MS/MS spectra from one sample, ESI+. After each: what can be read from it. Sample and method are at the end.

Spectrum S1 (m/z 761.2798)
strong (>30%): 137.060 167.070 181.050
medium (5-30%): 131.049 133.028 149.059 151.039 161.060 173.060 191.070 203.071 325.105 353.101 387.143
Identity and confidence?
No confident match or formula. RT 249 s.

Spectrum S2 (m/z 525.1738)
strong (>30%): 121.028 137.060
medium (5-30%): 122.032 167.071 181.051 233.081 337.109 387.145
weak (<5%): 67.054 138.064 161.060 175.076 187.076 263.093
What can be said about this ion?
No confident match or formula. RT 251 s.

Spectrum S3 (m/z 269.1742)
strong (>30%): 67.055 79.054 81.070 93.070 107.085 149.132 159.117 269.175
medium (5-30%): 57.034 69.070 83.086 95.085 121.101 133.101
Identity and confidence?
Ion formula C15H25O4+; adduct and structure open. RT 251 s.
Fragment ions: 269.175 C15H25O4+ precursor | 159.117 C12H15+ | 149.132 C11H17+ | 133.101 C10H13+ | 121.101 C9H13+ | 107.085 C8H11+ | 95.085 C7H11+ | 93.070 C7H9+ | 83.086 C6H11+ | 81.070 C6H9+ | 79.054 C6H7+ | 69.070 C5H9+ | 67.055 C5H7+ | 57.034 C3H5O+

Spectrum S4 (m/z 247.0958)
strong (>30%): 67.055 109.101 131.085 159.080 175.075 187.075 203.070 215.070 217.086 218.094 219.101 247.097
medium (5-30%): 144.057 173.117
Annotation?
Ion formula C14H15O4+; adduct and structure open. RT 251 s.
Fragment ions: 247.097 C14H15O4+ precursor | 219.101 C13H15O3+ | 218.094 C13H14O3+• | 217.086 C13H13O3+ | 215.070 C13H11O3+ | 203.070 C12H11O3+ | 187.075 C12H11O2+ | 175.075 C11H11O2+ | 159.080 C11H11O+ | 144.057 C10H8O+• | 131.085 C10H11+ | 67.055 C5H7+

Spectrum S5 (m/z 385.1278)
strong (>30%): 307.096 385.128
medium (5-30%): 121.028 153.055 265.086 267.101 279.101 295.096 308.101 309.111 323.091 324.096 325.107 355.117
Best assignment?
Ion formula C21H21O7+; adduct and structure open. RT 252 s.
Fragment ions: 385.128 C21H21O7+ precursor | 355.117 C20H19O6+ | 325.107 C19H17O5+ | 323.091 C19H15O5+ | 309.111 C19H17O4+ | 307.096 C19H15O4+ | 295.096 C18H15O4+ | 279.101 C18H15O3+ | 267.101 C17H15O3+ | 265.086 C17H13O3+ | 153.055 C8H9O3+ | 121.028 C7H5O2+

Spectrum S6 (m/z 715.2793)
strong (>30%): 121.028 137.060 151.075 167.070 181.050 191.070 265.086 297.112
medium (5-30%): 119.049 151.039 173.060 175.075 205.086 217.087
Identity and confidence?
Ion formula probably C33H47O17+. RT 252 s.
Fragment ions: 297.112 C18H17O4+ | 265.086 C17H13O3+ | 217.087 C13H13O3+ | 205.086 C12H13O3+ | 191.070 C11H11O3+ | 181.050 C9H9O4+ | 175.075 C11H11O2+ | 173.060 C11H9O2+ | 167.070 C9H11O3+ | 151.075 C9H11O2+ | 151.039 C8H7O3+ | 137.060 C8H9O2+ | 121.028 C7H5O2+ | 119.049 C8H7O+

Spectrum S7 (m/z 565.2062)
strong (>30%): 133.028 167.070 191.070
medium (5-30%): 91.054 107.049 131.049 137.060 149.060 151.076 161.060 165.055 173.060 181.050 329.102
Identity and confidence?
Ion formula C31H33O10+; adduct and structure open. RT 252 s.
Fragment ions: 329.102 C18H17O6+ | 191.070 C11H11O3+ | 181.050 C9H9O4+ | 173.060 C11H9O2+ | 167.070 C9H11O3+ | 165.055 C9H9O3+ | 161.060 C10H9O2+ | 151.076 C9H11O2+ | 149.060 C9H9O2+ | 137.060 C8H9O2+ | 133.028 C8H5O2+ | 131.049 C9H7O+ | 107.049 C7H7O+ | 91.054 C7H7+

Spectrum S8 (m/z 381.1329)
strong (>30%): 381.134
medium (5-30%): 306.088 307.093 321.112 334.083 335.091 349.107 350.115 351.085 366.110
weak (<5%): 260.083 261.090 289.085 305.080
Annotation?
Ion formula C22H21O6+; adduct and structure open. RT 253 s.
Fragment ions: 381.134 C22H21O6+ precursor | 366.110 C21H18O6+• | 351.085 C20H15O6+ | 350.115 C21H18O5+• | 349.107 C21H17O5+ | 335.091 C20H15O5+ | 334.083 C20H14O5+• | 321.112 C20H17O4+ | 306.088 C19H14O4+• | 305.080 C19H13O4+ | 289.085 C19H13O3+ | 261.090 C18H13O2+ | 260.083 C18H12O2+•

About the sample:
Instrument: Q Exactive
Preparation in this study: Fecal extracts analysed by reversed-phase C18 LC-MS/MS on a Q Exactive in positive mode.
Sample: run type: medium control
Data set: ONR Primary - Rat - fecal
Accession: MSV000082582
